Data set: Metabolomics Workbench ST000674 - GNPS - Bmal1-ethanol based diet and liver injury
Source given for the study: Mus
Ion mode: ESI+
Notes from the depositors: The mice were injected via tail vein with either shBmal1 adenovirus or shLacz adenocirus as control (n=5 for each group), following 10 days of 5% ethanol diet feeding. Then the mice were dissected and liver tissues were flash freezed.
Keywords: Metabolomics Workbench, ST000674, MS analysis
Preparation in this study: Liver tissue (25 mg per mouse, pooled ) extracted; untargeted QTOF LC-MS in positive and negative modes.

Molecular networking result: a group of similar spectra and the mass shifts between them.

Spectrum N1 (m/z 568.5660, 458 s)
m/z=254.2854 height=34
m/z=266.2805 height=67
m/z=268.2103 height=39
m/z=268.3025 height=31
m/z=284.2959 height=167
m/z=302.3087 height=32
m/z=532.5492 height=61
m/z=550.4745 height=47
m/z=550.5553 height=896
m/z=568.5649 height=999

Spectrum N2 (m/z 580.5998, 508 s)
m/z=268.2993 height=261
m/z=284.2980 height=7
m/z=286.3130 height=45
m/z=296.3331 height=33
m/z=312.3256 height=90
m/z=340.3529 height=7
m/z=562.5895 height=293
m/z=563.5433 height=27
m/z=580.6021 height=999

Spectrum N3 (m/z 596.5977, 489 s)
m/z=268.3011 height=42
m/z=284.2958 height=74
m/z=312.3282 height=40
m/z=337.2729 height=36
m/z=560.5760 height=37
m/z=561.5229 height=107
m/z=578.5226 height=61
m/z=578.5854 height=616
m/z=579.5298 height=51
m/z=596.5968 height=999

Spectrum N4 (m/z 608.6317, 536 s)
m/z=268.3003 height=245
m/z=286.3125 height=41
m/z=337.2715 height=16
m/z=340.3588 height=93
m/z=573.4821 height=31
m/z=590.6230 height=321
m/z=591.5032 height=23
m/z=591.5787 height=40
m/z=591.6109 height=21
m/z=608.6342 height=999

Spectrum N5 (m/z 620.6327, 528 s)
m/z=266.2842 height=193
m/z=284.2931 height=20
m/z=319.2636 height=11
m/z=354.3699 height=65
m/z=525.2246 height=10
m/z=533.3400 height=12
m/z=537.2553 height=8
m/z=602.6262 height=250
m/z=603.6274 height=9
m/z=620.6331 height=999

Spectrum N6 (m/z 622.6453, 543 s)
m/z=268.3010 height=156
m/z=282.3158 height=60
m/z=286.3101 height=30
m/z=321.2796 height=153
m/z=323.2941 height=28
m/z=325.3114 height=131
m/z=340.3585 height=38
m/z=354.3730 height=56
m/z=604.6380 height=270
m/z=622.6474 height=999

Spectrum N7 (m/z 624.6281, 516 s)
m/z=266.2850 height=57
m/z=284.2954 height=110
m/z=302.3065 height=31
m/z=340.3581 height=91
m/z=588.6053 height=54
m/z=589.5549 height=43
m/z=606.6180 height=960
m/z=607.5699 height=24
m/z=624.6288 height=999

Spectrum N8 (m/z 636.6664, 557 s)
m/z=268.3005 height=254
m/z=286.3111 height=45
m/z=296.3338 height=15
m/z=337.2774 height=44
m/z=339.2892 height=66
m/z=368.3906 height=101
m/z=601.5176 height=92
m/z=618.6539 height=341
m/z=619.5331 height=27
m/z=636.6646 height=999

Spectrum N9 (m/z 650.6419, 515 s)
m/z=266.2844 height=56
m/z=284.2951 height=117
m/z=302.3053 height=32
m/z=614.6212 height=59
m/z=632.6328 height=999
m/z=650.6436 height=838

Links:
N3 to N7: +28.0303, +C2H4
N3 to N9: +54.0442, +C4H6
N1 to N3: +28.0317, +C2H4
N4 to N7: +15.9963, +O
N4 to N8: +28.0347, +C2H4
N2 to N4: +28.0319, +C2H4
N2 to N6: +42.0455, +C3H6
N5 to N6: +2.0126, +H2

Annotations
N3: Neutral losses: H2O (water) to 578.5854, H4O2 (two waters) to 560.5760. Level 3: C38H77NO3 | [M+H]+ | Cer 38:0;O2 or isomer. Sum composition; the individual chains are not resolved. Class: ceramide.
N7: Assigned ions: 606.6180 C40H80NO2+, 588.6053 C40H78NO+, 340.3581 C22H46NO+, 302.3065 C18H40NO2+, 284.2954 C18H38NO+, 266.2850 C18H36N+. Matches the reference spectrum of Cer 40:0;O2: C40H81NO3, ion [M+H]+. Only the total of carbons and double bonds is known.
N9: Peaks explained: 632.6328 C42H82NO2+, 614.6212 C42H80NO+, 284.2951 C18H38NO+. Ion formula C42H84NO3+; adduct and structure open. Class: Sphingolipids. Confidence 1.00.
N1: [M+H]+ of Cer 36:0;O2, C36H73NO3; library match, given at the level the spectrum supports. Class: ceramide.
N4: Main product ions: 590.6230 C40H80NO+, 268.3003 C18H38N+. Ion C40H82NO2+, likely [M+H]+ of C40H81NO2; structure open. Class: Fatty Acyls. Confidence 0.98.
N8: Assigned ions: 618.6539 C42H84NO+, 368.3906 C24H50NO+, 286.3111 C18H40NO+, 268.3005 C18H38N+. Ion C42H86NO2+, likely [M+H]+ of C42H85NO2; structure open. Confidence 0.98.
N2: Ion C38H78NO2+, likely [M+H]+ of C38H77NO2; structure open.
N6: Ion C41H84NO2+, likely [M+H]+ of C41H83NO2; structure open.
N5: Ion formula C41H82NO2+; adduct and structure open. Class: Sphingolipids.
